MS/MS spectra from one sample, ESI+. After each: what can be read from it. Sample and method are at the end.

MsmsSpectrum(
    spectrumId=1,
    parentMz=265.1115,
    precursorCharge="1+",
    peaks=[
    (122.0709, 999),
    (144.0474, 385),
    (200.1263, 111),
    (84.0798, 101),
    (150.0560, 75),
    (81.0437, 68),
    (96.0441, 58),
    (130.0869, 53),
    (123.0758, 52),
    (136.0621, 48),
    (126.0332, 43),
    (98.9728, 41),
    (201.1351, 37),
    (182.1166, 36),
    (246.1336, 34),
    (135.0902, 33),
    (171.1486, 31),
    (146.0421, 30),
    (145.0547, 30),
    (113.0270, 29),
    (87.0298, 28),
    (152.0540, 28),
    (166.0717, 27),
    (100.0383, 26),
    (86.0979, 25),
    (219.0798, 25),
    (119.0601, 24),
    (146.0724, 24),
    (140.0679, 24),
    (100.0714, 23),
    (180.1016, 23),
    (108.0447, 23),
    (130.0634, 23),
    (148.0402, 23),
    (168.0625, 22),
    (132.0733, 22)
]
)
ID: Ion formula C12H17N4OS+; adduct and structure open. Likely class: Diazines. Eluted at 14 s.
Peak formulas, by exact mass: 144.0474 C6H10NOS+ (loss of C6H7N3) | 122.0709 C6H8N3+ (loss of C6H9NOS) | 96.0441 C5H6NO+ (loss of C7H11N3S) | 84.0798 C5H10N+ (loss of C7H7N3OS) | 81.0437 C4H5N2+ (loss of C8H12N2OS)

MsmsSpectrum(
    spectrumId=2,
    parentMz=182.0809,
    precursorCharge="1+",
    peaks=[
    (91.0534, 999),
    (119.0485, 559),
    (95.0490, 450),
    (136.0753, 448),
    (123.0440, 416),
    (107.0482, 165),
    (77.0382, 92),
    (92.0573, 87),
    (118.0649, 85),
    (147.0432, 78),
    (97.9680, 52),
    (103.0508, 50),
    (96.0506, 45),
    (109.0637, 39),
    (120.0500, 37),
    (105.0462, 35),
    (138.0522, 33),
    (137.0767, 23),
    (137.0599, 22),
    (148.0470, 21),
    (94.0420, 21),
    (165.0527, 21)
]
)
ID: [M+H]+, C9H11NO3, NC(Cc1ccc(O)cc1)C(=O)O, Tyrosine [level 2]. Eluted at 20 s.
Peak formulas, by exact mass: 147.0432 C9H7O2+ (loss of H2O + NH3) | 137.0599 C8H9O2+ (loss of CH3NO) | 136.0753 C8H10NO+ tyrosine immonium | 123.0440 C7H7O2+ (loss of C2H5NO) | 119.0485 C8H7O+ (loss of CH5NO2) | 118.0649 C8H8N+ (loss of CH2O2 + H2O) | 109.0637 C7H9O+ (piece *Cc1ccc(O)cc1) | 107.0482 C7H7O+ hydroxybenzyl | 95.0490 C6H7O+ (piece *c1ccc(O)cc1) | 91.0534 C7H7+ benzyl/tropylium | 77.0382 C6H5+ phenyl

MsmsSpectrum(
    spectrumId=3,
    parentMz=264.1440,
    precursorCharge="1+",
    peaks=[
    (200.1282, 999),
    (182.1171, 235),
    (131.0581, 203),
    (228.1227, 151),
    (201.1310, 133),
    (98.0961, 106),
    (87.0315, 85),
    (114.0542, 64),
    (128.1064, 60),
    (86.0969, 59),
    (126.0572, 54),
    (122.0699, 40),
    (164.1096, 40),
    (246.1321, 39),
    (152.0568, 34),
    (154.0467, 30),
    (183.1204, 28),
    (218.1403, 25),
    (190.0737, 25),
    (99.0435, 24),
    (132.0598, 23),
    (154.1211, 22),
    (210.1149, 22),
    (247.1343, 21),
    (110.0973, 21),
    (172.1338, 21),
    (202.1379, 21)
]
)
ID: C11H22NO6+; most likely C11H21NO6 as [M+H]+. No structure assigned. Likely class: Carboxylic acids and derivatives. Eluted at 22 s.
Peak formulas, by exact mass: 228.1227 C11H18NO4+ (loss of 2 H2O) | 200.1282 C10H18NO3+ (loss of CH2O2 + H2O) | 182.1171 C10H16NO2+ (loss of CH6O4) | 128.1064 C7H14NO+ (loss of C4H8O5) | 114.0542 C5H8NO2+ (loss of C6H14O4) | 98.0961 C6H12N+ (loss of C5H10O6) | 86.0969 C5H12N+ (loss of C6H10O6)
Ranked candidates for C11H21NO6 [M+H]+: CC(C)CC(NCC(=O)C(O)C(O)CO)C(=O)O, p=0.19 | CC(C)CC(NCC1(O)OCC(O)C1O)C(=O)O (in silico), p=0.16 | not listed, p=0.65

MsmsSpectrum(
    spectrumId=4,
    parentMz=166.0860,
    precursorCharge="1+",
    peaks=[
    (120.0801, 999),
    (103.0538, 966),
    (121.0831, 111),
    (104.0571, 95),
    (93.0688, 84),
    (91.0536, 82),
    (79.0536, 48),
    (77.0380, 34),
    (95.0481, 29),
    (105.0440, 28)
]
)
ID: [M+H]+ of Phenylalanine (C9H11NO2); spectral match. NC(Cc1ccccc1)C(=O)O. (Organic acids and derivatives / Carboxylic acids and derivatives). Eluted at 30 s.
Peak formulas, by exact mass: 120.0801 C8H10N+ phenylalanine immonium | 103.0538 C8H7+ (loss of CH5NO2) | 93.0688 C7H9+ (piece *Cc1ccccc1) | 91.0536 C7H7+ benzyl/tropylium | 79.0536 C6H7+ (piece *c1ccccc1)

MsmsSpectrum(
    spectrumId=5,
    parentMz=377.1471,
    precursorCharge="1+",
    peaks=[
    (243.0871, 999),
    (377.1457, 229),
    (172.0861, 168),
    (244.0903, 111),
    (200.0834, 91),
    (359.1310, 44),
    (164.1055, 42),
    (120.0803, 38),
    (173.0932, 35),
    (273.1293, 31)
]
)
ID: C17H20N4O6, seen as [M+H]+; assigned to Riboflavin, Cc1cc2nc3c(=O)[nH]c(=O)nc-3n(CC(O)C(O)C(O)CO)c2cc1C. Likely class: Pteridines and derivatives. Eluted at 170 s.
Peak formulas, by exact mass: 377.1457 C17H21N4O6+ precursor | 243.0871 C12H11N4O2+ (piece *n1c2nc(=O)[nH]c(=O)c-2nc2cc(C)c(C)cc21) | 172.0861 C10H10N3+
Ranked candidates for C17H20N4O6 [M+H]+: Riboflavin, Cc1cc2nc3c(=O)[nH]c(=O)nc-3n(CC(O)C(O)C(O)CO)c2cc1C, p=0.94 | not listed, p=0.06

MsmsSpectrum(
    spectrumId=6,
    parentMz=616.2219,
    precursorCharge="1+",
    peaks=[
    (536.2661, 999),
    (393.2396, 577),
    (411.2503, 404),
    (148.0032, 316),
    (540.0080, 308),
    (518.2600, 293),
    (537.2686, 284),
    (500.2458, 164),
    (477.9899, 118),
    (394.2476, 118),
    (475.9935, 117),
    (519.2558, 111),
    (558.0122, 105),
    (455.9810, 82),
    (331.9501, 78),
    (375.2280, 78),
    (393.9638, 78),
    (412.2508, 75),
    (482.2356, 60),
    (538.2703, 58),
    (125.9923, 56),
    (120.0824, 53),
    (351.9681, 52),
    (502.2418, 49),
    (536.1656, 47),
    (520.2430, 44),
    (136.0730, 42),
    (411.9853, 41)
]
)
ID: C26H43NNaO10S2+; most likely C26H43NO10S2 as [M+Na]+. No structure assigned. Eluted at 228 s.
Peak formulas, by exact mass: 536.2661 C26H43NNaO7S+ (loss of SO3) | 519.2558 C26H40NaO9+ (loss of H3NOS2) | 411.2503 C24H36NaO4+ | 136.0730 C6H11NNaO+

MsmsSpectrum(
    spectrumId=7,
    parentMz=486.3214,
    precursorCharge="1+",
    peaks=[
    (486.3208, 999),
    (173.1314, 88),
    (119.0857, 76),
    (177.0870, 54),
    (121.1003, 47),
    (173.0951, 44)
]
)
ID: Ion formula C29H44NO5+; adduct and structure open. Eluted at 262 s.
Peak formulas, by exact mass: 486.3208 C29H44NO5+ precursor | 173.1314 C13H17+ | 173.0951 C12H13O+ | 121.1003 C9H13+ | 119.0857 C9H11+

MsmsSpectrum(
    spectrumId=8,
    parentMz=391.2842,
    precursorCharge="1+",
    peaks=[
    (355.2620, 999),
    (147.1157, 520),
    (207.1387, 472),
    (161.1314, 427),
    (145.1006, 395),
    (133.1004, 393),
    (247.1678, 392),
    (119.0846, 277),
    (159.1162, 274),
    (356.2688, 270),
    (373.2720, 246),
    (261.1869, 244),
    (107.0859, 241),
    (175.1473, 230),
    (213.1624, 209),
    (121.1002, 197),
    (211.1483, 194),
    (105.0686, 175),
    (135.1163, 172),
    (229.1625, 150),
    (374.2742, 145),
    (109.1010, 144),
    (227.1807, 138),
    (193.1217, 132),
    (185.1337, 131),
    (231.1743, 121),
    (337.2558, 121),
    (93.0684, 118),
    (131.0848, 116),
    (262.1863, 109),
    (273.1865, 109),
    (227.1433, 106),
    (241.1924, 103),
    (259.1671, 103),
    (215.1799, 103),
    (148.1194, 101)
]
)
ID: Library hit: cholic acid; C24H40O5; [M+H-H2O]+; CC(CCC(=O)O)C1CCC2C3C(O)CC4CC(O)CCC4(C)C3CC(O)C12C. Ambiguous: 1,3,12-Trihydroxycholan-24-oic acid (CC(CCC(=O)O)C1CCC2C3CCC4CC(O)CC(O)C4(C)C3CC(O)C12C) fits too. Compound class: Lipids and lipid-like molecules / Steroids and steroid derivatives. Eluted at 280 s.
Peak formulas, by exact mass: 373.2720 C24H37O3+ (loss of H2O) | 356.2688 C24H36O2+• | 355.2620 C24H35O2+ (loss of 2 H2O) | 247.1678 C16H23O2+ (loss of C8H16O2) | 231.1743 C16H23O+ (loss of C8H16O3) | 213.1624 C16H21+ (loss of C8H18O4) | 211.1483 C16H19+ (loss of C8H20O4) | 193.1217 C12H17O2+ (loss of C12H22O2) | 175.1473 C13H19+ | 161.1314 C12H17+ | 159.1162 C12H15+ | 147.1157 C11H15+ | 145.1006 C11H13+ | 135.1163 C10H15+ | 133.1004 C10H13+ | 131.0848 C10H11+ | 121.1002 C9H13+ | 119.0846 C9H11+ | 109.1010 C8H13+ | 107.0859 C8H11+ | 105.0686 C8H9+

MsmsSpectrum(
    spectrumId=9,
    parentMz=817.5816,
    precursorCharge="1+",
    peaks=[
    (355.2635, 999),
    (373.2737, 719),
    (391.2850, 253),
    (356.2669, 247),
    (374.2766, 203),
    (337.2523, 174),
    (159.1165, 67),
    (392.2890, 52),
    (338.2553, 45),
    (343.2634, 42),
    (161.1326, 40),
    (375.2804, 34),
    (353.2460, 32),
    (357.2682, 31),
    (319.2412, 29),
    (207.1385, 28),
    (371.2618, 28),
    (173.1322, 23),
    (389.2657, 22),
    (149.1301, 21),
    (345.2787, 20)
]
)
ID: Ion formula C48H81O10+; adduct and structure open. Eluted at 298 s.
Peak formulas, by exact mass: 391.2850 C24H39O4+ | 373.2737 C24H37O3+ | 355.2635 C24H35O2+ | 343.2634 C23H35O2+ | 337.2523 C24H33O+ | 161.1326 C12H17+ | 159.1165 C12H15+
Ranked candidates for C24H40O5 [2M+H]+: cholic acid, CC(CCC(=O)O)C1CCC2C3C(O)CC4CC(O)CCC4(C)C3CC(O)C12C, p=0.30 | not listed, p=0.70

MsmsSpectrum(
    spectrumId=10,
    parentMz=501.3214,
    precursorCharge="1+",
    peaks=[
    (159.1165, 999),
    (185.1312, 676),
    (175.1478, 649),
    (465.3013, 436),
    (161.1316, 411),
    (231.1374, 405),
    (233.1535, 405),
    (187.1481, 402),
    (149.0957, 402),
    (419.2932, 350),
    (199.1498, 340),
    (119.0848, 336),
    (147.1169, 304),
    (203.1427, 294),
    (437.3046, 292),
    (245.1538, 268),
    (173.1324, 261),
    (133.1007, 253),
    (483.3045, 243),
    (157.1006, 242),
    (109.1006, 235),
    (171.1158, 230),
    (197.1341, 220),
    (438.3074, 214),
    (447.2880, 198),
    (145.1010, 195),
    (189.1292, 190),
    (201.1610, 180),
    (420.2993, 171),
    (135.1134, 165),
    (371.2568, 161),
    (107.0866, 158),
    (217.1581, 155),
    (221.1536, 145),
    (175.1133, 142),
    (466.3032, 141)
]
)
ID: Ion formula C30H45O6+; adduct and structure open. Eluted at 337 s.
Peak formulas, by exact mass: 447.2880 C30H39O3+ (loss of 3 H2O) | 437.3046 C29H41O3+ (loss of CH2O2 + H2O) | 419.2932 C29H39O2+ (loss of CH6O4) | 371.2568 C24H35O3+ (loss of C6H10O3) | 245.1538 C16H21O2+ | 233.1535 C15H21O2+ | 231.1374 C15H19O2+ | 221.1536 C14H21O2+ | 217.1581 C15H21O+ | 203.1427 C14H19O+ | 187.1481 C14H19+ | 185.1312 C14H17+ | 175.1478 C13H19+ | 173.1324 C13H17+ | 171.1158 C13H15+ | 161.1316 C12H17+ | 159.1165 C12H15+ | 157.1006 C12H13+ | 149.0957 C10H13O+ | 147.1169 C11H15+ | 145.1010 C11H13+ | 133.1007 C10H13+ | 119.0848 C9H11+ | 109.1006 C8H13+

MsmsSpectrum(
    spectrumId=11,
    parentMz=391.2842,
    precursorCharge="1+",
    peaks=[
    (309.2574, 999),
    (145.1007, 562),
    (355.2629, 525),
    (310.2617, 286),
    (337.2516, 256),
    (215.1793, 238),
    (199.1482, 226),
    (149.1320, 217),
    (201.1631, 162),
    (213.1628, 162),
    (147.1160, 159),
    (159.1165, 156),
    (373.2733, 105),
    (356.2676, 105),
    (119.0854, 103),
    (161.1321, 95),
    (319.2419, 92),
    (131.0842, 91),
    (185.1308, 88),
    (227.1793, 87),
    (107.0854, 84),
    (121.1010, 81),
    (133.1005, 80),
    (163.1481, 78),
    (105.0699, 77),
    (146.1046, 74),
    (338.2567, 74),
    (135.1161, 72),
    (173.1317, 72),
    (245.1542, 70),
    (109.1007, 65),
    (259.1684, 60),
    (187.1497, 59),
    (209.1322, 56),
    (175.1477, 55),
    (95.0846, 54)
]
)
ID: [M+H]+ of 12-Ketolithocholic acid (C24H38O4); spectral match. C1(O)CCC2(C)C(CCC3C2CC(=O)C2(C)C(C(C)CCC(=O)O)CCC32)C1. (Lipids and lipid-like molecules > Steroids and steroid derivatives). Eluted at 340 s.
Peak formulas, by exact mass: 373.2733 C24H37O3+ (loss of H2O) | 355.2629 C24H35O2+ (loss of 2 H2O) | 337.2516 C24H33O+ (loss of 3 H2O) | 319.2419 C24H31+ (loss of H8O4) | 309.2574 C23H33+ (loss of CH6O4) | 259.1684 C17H23O2+ (loss of C7H16O2) | 227.1793 C17H23+ (loss of C7H16O4) | 215.1793 C16H23+ (loss of C8H16O4) | 213.1628 C16H21+ (loss of C8H18O4) | 209.1322 C16H17+ (loss of C8H22O4) | 201.1631 C15H21+ (loss of C9H18O4) | 199.1482 C15H19+ (loss of C9H20O4) | 175.1477 C13H19+ | 173.1317 C13H17+ | 163.1481 C12H19+ | 161.1321 C12H17+ | 159.1165 C12H15+ | 149.1320 C11H17+ | 147.1160 C11H15+ | 145.1007 C11H13+ | 135.1161 C10H15+ | 133.1005 C10H13+ | 131.0842 C10H11+ | 121.1010 C9H13+ | 119.0854 C9H11+ | 109.1007 C8H13+ | 107.0854 C8H11+ | 105.0699 C8H9+ | 95.0846 C7H11+

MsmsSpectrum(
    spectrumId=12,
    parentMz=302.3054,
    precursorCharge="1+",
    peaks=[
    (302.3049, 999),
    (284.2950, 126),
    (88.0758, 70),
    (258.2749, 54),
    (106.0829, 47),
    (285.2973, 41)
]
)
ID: Ion formula C18H40NO2+; adduct and structure open. Eluted at 357 s.
Peak formulas, by exact mass: 302.3049 C18H40NO2+ precursor | 284.2950 C18H38NO+ (loss of H2O) | 88.0758 C4H10NO+
Ranked candidates: stearic acid, CCCCCCCCCCCCCCCCCC(=O)O as [M+NH4]+, p=0.30 | 2,2'-(Tetradecylimino)diethanol, CCCCCCCCCCCCCCN(CCO)CCO as [M+H]+, p=0.05 | not listed, p=0.65

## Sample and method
Organism: Mus musculus
MS platform: maXis
Study design: Mice expressing Cre in ChAT or TH neurons were given DREADD stimulation or control injections, and fecal pellets (before and after injection) and cecal content were profiled by metabolomics. The design compares activated versus control mice, across time and gut site.
Time: post-injection day 10
Latitude and longitude as deposited: 34.15 N, 118.14 W
Genotype: TH-Cre
Method: C18 UHPLC maXis positive
Material: cecal content
Extract: 50% methanol
Treatment: control (no stimulation)
Dataset: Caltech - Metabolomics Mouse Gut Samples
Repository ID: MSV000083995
